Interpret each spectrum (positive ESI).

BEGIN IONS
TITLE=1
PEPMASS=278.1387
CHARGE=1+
85.0621 11
120.0800 100 C8H10N+
121.0837 14
149.0469 5
166.0849 51 C9H12NO2+
167.0851 5 C13H11+
167.1080 6
175.0872 7
232.1301 11 C14H18NO2+ (loss of CH2O2)
276.2810 6
END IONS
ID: Likely formula C15H19NO4 ([M+H]+, ion C15H20NO4+). Class: Carboxylic acids and derivatives. Estimated probability 0.95. Retention time: 3.4 min.
Chance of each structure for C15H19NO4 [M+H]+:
CC(C)CC(=O)C(=O)NC(Cc1ccccc1)C(=O)O (in silico) 7%
2-(5-oxohexanoylamino)-3-phenylpropanoic acid, CC(=O)CCCC(=O)NC(Cc1ccccc1)C(=O)O 5%
not listed 88%

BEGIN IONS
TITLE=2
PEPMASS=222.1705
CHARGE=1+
121.0761 11 C7H9N2+
122.0830 12
133.0751 3
135.0895 2
139.0871 9
163.1218 100 C10H15N2+ (loss of CH5N3)
164.1270 14
205.1130 2
205.1439 12 C11H17N4+ (loss of NH3)
222.1705 93 C11H20N5+ precursor
END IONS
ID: Likely formula C11H19N5 ([M+H]+, ion C11H20N5+). Class: Diazines. Estimated probability 0.99. Retention time: 1.5 min.

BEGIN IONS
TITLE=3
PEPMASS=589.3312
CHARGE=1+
86.0950 8 C5H12N+
151.0485 28 C7H7N2O2+
163.0488 14 C8H7N2O2+
184.0747 27 C12H10NO+
219.1104 19
229.1527 26 C11H21N2O3+
236.1376 36 C12H18N3O2+
264.1321 24 C13H18N3O3+
326.2055 100 C16H28N3O4+
327.2084 13
END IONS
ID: Likely formula C29H44N6O7 ([M+H]+, ion C29H45N6O7+). Estimated probability 0.93. Retention time: 3.0 min.

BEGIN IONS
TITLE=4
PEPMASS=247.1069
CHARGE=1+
86.0953 19
120.0807 26 C8H10N+
128.0595 13
129.0690 19 C10H9+
130.0652 15 C9H8N+
144.0798 15 C10H10N+
156.0804 100 C11H10N+ (loss of C2H5NO3)
174.0893 25 C11H12NO+ (loss of C2H3NO2)
230.0806 24 C13H12NO3+ (loss of NH3)
247.1063 21 C13H15N2O3+ precursor
END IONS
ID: The ion is C13H15N2O3+. Estimated probability 1.00. Retention time: 1.2 min.

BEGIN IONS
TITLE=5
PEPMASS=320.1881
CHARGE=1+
116.0690 8 C5H10NO2+
149.0232 10
166.0517 80 C5H12NO3S+
167.0534 7
180.1697 8
210.1843 17 C13H24NO+
256.1899 100 C14H26NO3+ (loss of CH4OS)
257.1967 13
287.1505 7
291.1671 11
END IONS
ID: Likely formula C15H29NO4S ([M+H]+, ion C15H30NO4S+). Class: Carboxylic acids and derivatives. Estimated probability 0.98. Retention time: 3.3 min.
Chance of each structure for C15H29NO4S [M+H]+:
2-(decanoylamino)-4-methylsulfinylbutanoic acid, CCCCCCCCCC(=O)NC(CCS(C)=O)C(=O)O (in silico) 16%
not listed 84%

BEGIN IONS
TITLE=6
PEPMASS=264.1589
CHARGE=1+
99.0799 11 C6H11O+
103.0524 2 C8H7+
120.0799 88 C8H10N+ phenylalanine immonium
121.0830 8
131.0478 1 C9H7O+
149.0589 4 C9H9O2+
166.0851 100 C9H12NO2+ (loss of C6H10O)
167.0885 8
218.1522 2 C14H20NO+ (loss of CH2O2)
264.1606 2 C15H22NO3+ precursor
END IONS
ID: Putatively Phe-C6:0 (C15H21NO3, [M+H]+): CCCCCC(=O)NC(Cc1ccccc1)C(=O)O. Retention time: 3.3 min.

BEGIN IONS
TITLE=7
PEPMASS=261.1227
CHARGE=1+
86.0955 7 C5H12N+
107.0480 21 C7H7O+
136.0743 30 C8H10NO+
154.0719 7
155.0803 13 C7H11N2O2+
157.1329 6
197.1275 6
233.1290 8 C13H17N2O2+ (loss of CO)
245.0925 6 C13H13N2O3+ (loss of CH4)
261.1222 100 C14H17N2O3+ precursor
END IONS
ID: The ion is C14H17N2O3+. Class: Carboxylic acids and derivatives. May be an in-source fragment. Estimated probability 1.00. Retention time: 1.2 min.

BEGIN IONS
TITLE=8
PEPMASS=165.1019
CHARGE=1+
120.0815 2 C8H10N+ (loss of CH3NO)
121.0757 4 C7H9N2+ (loss of C2H4O)
122.0530 1
122.0830 35
123.0910 21 C7H11N2+ (loss of C2H2O)
124.0919 2
139.1224 2
147.0937 5
155.0523 2
165.1020 100 C9H13N2O+ precursor
END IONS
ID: Likely formula C9H12N2O ([M+H]+, ion C9H13N2O+). Estimated probability 0.98. Retention time: 1.8 min.

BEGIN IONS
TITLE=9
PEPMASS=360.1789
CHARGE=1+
103.0374 23 C4H7O3+
156.0800 35 C11H10N+
168.0797 37 C12H10N+
258.1473 24 C16H20NO2+
270.1499 57 C17H20NO2+ (loss of C3H6O3)
282.1491 48 C18H20NO2+ (loss of C2H6O3)
296.1644 25 C19H22NO2+ (loss of CH2O2 + H2O)
300.1595 66 C18H22NO3+ (loss of C2H4O2)
314.1740 24 C19H24NO3+ (loss of CH2O2)
360.1805 100 C20H26NO5+ precursor
END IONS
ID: Likely formula C20H25NO5 ([M+H]+, ion C20H26NO5+). Estimated probability 0.95. Retention time: 3.2 min.

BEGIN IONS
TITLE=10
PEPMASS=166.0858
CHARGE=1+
82.0632 16 C5H8N+ (loss of C4H4O2)
96.0825 10
103.0548 9 C8H7+ (loss of CH5NO2)
111.1177 28
120.0794 100 C8H10N+ (loss of CH2O2)
121.0809 18
131.0500 10 C9H7O+ (loss of H2O + NH3)
138.1277 32
139.1225 22
166.0866 50 C9H12NO2+ precursor
END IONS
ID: The ion is C9H12NO2+. May be an in-source fragment. Estimated probability 1.00. Retention time: 3.3 min.

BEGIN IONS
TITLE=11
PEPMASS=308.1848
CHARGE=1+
119.0459 15
123.0428 16 C7H7O2+
127.1111 6 C8H15O+
136.0750 100 C8H10NO+
137.0785 8
147.0441 15 C9H7O2+
165.0545 39 C9H9O3+
166.0607 4
182.0808 75 C9H12NO3+
183.0872 10
END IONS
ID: Formula C17H25NO4, ion [M+H]+. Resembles Tyr-C8:0 (CCCCCCCC(=O)NC(Cc1ccc(O)cc1)C(=O)O) but not peak for peak; possibly an isomer. Retention time: 3.2 min.

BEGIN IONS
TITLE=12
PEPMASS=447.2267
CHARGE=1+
86.0947 33 C5H12N+
104.0520 26 C4H10NS+
110.0703 23 C5H8N3+
201.1057 24 C9H17N2OS+
211.1442 22 C11H19N2O2+
229.1020 31
316.1862 65 C14H26N3O5+
342.1848 48 C16H28N3O3S+
379.6862 29
447.2265 100 C19H35N4O6S+ precursor
END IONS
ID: Likely formula C19H34N4O6S ([M+H]+, ion C19H35N4O6S+). Estimated probability 0.98. Retention time: 2.0 min.
Chance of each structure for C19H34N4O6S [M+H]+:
CSCCC(N)C(=O)N1CCCC1C(=O)NC(CC(C)C)C(=O)NC(CO)C(=O)O (in silico) 8%
CCC(C)C(NC(=O)C1CCCN1C(=O)C(N)CCSC)C(=O)NC(CO)C(=O)O (in silico) 7%
not listed 85%

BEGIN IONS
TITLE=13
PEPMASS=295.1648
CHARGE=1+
86.0960 6 C5H12N+
91.0527 10 C7H7+
119.0481 10 C8H7O+
120.0761 4
121.0644 3 C8H9O+
130.0863 3 C6H12NO2+
132.0994 2
136.0746 100 C8H10NO+
137.0778 6
295.1641 6 C15H23N2O4+ precursor
END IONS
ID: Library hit: H-Tyr-Leu-OH; C15H22N2O4; [M+H]+; CC(C)CC(NC(=O)C(N)Cc1ccc(O)cc1)C(=O)O. The isomer H-Tyr-Ile-OH (CCC(C)C(NC(=O)C(N)Cc1ccc(O)cc1)C(=O)O) fits about as well. Retention time: 1.4 min.

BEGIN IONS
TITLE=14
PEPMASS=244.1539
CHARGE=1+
85.0655 28 C5H9O+
86.0958 100 C5H12N+
87.0981 12
114.0550 6 C5H8NO2+
120.0795 19 C8H10N+
131.0473 6 C9H7O+
132.1018 43 C6H14NO2+
154.0751 12
186.2216 8
198.1429 26
END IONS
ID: The ion is C12H22NO4+. Class: Carboxylic acids and derivatives. Estimated probability 1.00. Retention time: 3.4 min.

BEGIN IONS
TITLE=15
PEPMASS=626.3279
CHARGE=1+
178.0602 45 C8H8N3O2+
183.1482 34 C10H19N2O+
206.0549 41 C9H8N3O3+
211.1435 69 C11H19N2O2+
273.1339 84
301.1289 61
326.2066 100
327.2091 17
398.1816 79 C20H24N5O4+
511.2654 21
END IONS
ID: Likely formula C31H43N7O7 ([M+H]+, ion C31H44N7O7+). Class: Carboxylic acids and derivatives. Estimated probability 0.96. Retention time: 3.2 min.

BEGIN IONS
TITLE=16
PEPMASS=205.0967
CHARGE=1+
91.0539 6 C7H7+
118.0629 5 C8H8N+ (loss of C3H5NO2)
120.0798 100 C8H10N+ (loss of C3H3NO2)
121.0824 6
131.0473 7 C9H7O+ (loss of C2H6N2O)
132.0797 9 C9H10N+ (loss of C2H3NO2)
148.0723 9
177.1018 20 C10H13N2O+ (loss of CO)
188.0703 28 C11H10NO2+ (loss of NH3)
205.0962 75 C11H13N2O2+ precursor
END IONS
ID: The ion is C11H13N2O2+. Estimated probability 1.00. Retention time: 1.3 min.
Chance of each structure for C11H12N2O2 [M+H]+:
O=C1CNC(=O)C(Cc2ccccc2)N1 25%
not listed 75%

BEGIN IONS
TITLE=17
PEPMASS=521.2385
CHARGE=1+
107.0478 4 C7H7O+
136.0748 11 C8H10NO+
147.0427 1
154.0731 3
155.0808 6 C7H11N2O2+
233.1285 3
261.1228 100 C14H17N2O3+
262.1258 16
263.1302 2
265.1541 2
END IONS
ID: The ion is C28H33N4O6+. Estimated probability 1.00. Retention time: 1.4 min.

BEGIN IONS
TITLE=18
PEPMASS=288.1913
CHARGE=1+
84.0454 14 C4H6NO+
84.0793 10 C5H10N+
86.0953 100 C5H12N+
106.0483 11 C3H8NO3+
120.0793 24 C8H10N+
129.1012 10 C6H13N2O+
130.0656 24 C9H8N+
171.1133 12 C8H15N2O2+
175.1070 17 C7H15N2O3+
245.1239 10
END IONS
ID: Likely formula C13H25N3O4 ([M+H]+, ion C13H26N3O4+). Estimated probability 0.95. Retention time: 1.9 min.
Chance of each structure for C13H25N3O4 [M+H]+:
Ile-Gly-Val, CCC(C)C(N)C(=O)NCC(=O)NC(C(=O)O)C(C)C 14%
Leu-Gly-Val, CC(C)CC(N)C(=O)NCC(=O)NC(C(=O)O)C(C)C 13%
not listed 73%

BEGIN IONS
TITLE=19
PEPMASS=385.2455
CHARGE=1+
110.0707 30 C5H8N3+
169.1338 17 C9H17N2O+
183.1491 19 C10H19N2O+
197.1282 37 C10H17N2O2+
211.1440 16 C11H19N2O2+
217.1190 18 C9H17N2O4+
286.1769 100
315.1542 24
363.1785 35
385.2455 68 C18H33N4O5+ precursor
END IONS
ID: Likely formula C18H32N4O5 ([M+H]+, ion C18H33N4O5+). Estimated probability 0.96. Retention time: 1.7 min.
Chance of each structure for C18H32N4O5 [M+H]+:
CC(C)CC(NC(=O)C1CCCN1C(=O)C(N)C(C)C)C(=O)NCC(=O)O (in silico) 15%
CCC(C)C(NC(=O)C1CCCN1C(=O)C(N)C(C)C)C(=O)NCC(=O)O (in silico) 4%
not listed 81%

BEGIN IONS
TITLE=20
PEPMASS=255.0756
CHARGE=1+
154.0649 21 C11H8N+
155.0606 4 C10H7N2+
179.0590 5 C12H7N2+ (loss of C2H4O3)
181.0757 62 C12H9N2+ (loss of C2H2O3)
182.0765 9
209.0697 22 C13H9N2O+ (loss of CH2O2)
227.0810 100 C13H11N2O2+ (loss of CO)
228.0843 8
237.0649 14 C14H9N2O2+ (loss of H2O)
255.0761 90 C14H11N2O3+ precursor
END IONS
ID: Level 3: related to the [M+H]+ ion of 11-Hydroxycanthin-6-one, O=c1cccc2c1c1cc[nH]c3ccc(=O)n2c31, with +H2O (+18.0106 Da). That gives C14H11N2O3+. Reads as water added: a hydrated form, or a less dehydrated ion of the same compound. The formula is firmer than the structure. Retention time: 3.2 min.

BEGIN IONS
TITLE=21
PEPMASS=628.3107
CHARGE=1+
84.0792 4 C5H10N+
104.0514 14 C4H10NS+
129.1015 8 C6H13N2O+
130.0858 3 C6H12NO2+
147.1124 10 C6H15N2O2+
226.1528 3 C11H20N3O2+
244.1645 23 C11H22N3O3+
314.1153 6
360.6868 6
628.3104 100 C27H46N7O8S+ precursor
END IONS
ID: Likely formula C27H45N7O8S ([M+H]+, ion C27H46N7O8S+). Estimated probability 0.94. Retention time: 1.2 min.
Chance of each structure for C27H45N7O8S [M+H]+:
CSCCC(NC(=O)C(C)NC(=O)C1CCC(=O)N1)C(=O)NC(C)C(=O)N1CCCC1C(=O)NC(CCCCN)C(=O)O (in silico) 20%
not listed 80%

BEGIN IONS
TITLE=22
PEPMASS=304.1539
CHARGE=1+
117.0698 6 C9H9+
119.0704 9 C5H11O3+
171.0651 13 C8H11O4+
188.1419 13 C13H18N+
230.0797 100 C13H12NO3+ (loss of C4H10O)
231.0842 10
234.1490 25 C14H20NO2+ (loss of C3H2O2)
258.1493 16 C16H20NO2+ (loss of CH2O2)
286.1425 52 C17H20NO3+ (loss of H2O)
304.1537 44 C17H22NO4+ precursor
END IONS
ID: Likely formula C17H21NO4 ([M+H]+, ion C17H22NO4+). Estimated probability 0.85. Retention time: 3.1 min.

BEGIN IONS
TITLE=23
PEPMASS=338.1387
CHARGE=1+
130.0644 23 C9H8N+
146.0583 17 C9H8NO+
222.1271 17 C16H16N+
246.1253 12 C18H16N+ (loss of C2H4O4)
260.1089 15
274.1202 58 C19H16NO+ (loss of CH2O2 + H2O)
292.1305 14 C19H18NO2+ (loss of CH2O2)
320.1291 100 C20H18NO3+ (loss of H2O)
321.1301 23
338.1392 28 C20H20NO4+ precursor
END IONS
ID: The ion is C20H20NO4+. Estimated probability 0.98. Retention time: 3.1 min.

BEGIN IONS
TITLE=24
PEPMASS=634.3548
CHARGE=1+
129.1011 43 C6H13N2O+
136.0749 21 C8H10NO+
147.0751 20 C5H11N2O3+
181.0961 16 C9H13N2O2+
244.1281 92
244.1638 11 C11H22N3O3+
245.1302 15
328.1653 11
391.2322 21
634.3547 100 C30H48N7O8+ precursor
END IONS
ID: Likely formula C30H47N7O8 ([M+H]+, ion C30H48N7O8+). Class: Carboxylic acids and derivatives. Estimated probability 0.99. Retention time: 1.2 min.
Chance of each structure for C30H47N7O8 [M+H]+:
CC(C)C(NC(=O)C(CCCCN)NC(=O)C(N)Cc1ccc(O)cc1)C(=O)N1CCCC1C(=O)NC(CCC(N)=O)C(=O)O (in silico) 12%
CC(C)C(NC(=O)C(Cc1ccc(O)cc1)NC(=O)C(N)CCCCN)C(=O)N1CCCC1C(=O)NC(CCC(N)=O)C(=O)O (in silico) 3%
not listed 85%

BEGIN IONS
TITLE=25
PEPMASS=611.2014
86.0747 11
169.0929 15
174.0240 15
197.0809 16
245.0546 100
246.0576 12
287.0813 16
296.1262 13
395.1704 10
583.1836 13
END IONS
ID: Unknown. Retention time: 2.8 min.

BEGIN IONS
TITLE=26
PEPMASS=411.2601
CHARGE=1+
110.0702 23 C5H8N3+
116.0704 10 C5H10NO2+
136.0753 11 C8H10NO+
181.0965 19 C9H13N2O2+
213.1237 100 C10H17N2O3+
214.1262 10
229.1016 13
244.1641 15 C11H22N3O3+
338.8485 33
339.1813 9
END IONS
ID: Likely formula C20H34N4O5 ([M+H]+, ion C20H35N4O5+). Estimated probability 0.93. Retention time: 1.8 min.
Chance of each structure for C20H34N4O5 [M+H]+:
CC(C)C(N)C(=O)NC(C(=O)N1CCCC1C(=O)N1CCCC1C(=O)O)C(C)C 20%
not listed 80%

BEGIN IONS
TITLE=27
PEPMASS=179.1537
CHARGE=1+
121.0751 3 C7H9N2+ (loss of C4H10)
122.0817 11
123.0909 33 C7H11N2+ (loss of C4H8)
124.0947 2
135.0912 1
136.0979 2
153.1354 1
154.0607 1
164.1305 3
179.1537 100 C11H19N2+ precursor
END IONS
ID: Likely formula C11H18N2 ([M+H]+, ion C11H19N2+). Class: Diazines. Estimated probability 0.98. Retention time: 3.6 min.
Chance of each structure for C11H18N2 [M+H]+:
Cc1cnc(C)c(CCC(C)C)n1 48%
3,5-dimethyl-2-(3-methylbutyl)pyrazine, Cc1cnc(CCC(C)C)c(C)n1 12%
5-Isopentyl-2,3-dimethylpyrazine, Cc1ncc(CCC(C)C)nc1C 4%
not listed 36%

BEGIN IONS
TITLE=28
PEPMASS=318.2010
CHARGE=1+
86.0953 49 C5H12N+
120.0789 9 C8H10N+
136.0750 9 C8H10NO+
159.1091 10
173.1279 100 C8H17N2O2+
174.1323 11
199.1806 16 C11H23N2O+
201.1229 41 C9H17N2O3+
202.1260 8
203.1380 8 C9H19N2O3+
END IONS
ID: Likely formula C14H27N3O5 ([M+H]+, ion C14H28N3O5+). Estimated probability 0.96. Retention time: 1.7 min.
Chance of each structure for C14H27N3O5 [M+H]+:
Ser-Leu-Val, CC(C)CC(NC(=O)C(N)CO)C(=O)NC(C(=O)O)C(C)C 19%
Ser-Ile-Val, CCC(C)C(NC(=O)C(N)CO)C(=O)NC(C(=O)O)C(C)C 11%
not listed 70%

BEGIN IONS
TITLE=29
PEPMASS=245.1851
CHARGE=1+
86.0949 100 C5H12N+
87.0975 6
130.0638 5
132.0987 5
156.0786 25
174.0896 5
188.0702 5
199.1796 5 C11H23N2O+ (loss of CH2O2)
230.0797 9
245.1844 15 C12H25N2O3+ precursor
END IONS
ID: [M+H]+ of C12H24N2O3. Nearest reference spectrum Leucylleucine, CC(C)CC(N)C(=O)NC(CC(C)C)C(=O)O; the fit is partial, so an isomer is as likely. Ambiguous: H-Leu-Ile-OH (CCC(C)C(NC(=O)C(N)CC(C)C)C(=O)O) fits too. Retention time: 1.2 min.

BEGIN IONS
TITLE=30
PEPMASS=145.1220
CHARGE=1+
87.0461 11
88.8790 7
89.0594 90
101.0586 8 C5H9O2+ (loss of C3H8)
103.0756 47 C5H11O2+ (loss of C3H6)
104.0777 7
107.0686 7
121.0840 9
122.0196 20
145.1213 100 C8H17O2+ precursor
END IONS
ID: Likely formula C8H16O2 ([M+H]+, ion C8H17O2+). Estimated probability 0.96. Retention time: 3.5 min.
Chance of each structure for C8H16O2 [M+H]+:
octanoate, CCCCCCCC(=O)O 33%
Hexyl acetate, CCCCCCOC(C)=O 13%
Methyl heptanoate, CCCCCCC(=O)OC 11%
not listed 43%

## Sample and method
Source: Escherichia coli
MS platform: maXis 4G
Preparation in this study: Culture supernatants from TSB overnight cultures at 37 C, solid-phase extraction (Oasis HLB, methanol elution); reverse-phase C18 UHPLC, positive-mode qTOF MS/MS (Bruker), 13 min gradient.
Medium: tryptic soy broth
Extract: solid-phase extraction, methanol eluate
Material: culture supernatant
Dataset: AMG Bloom Attack
Accession: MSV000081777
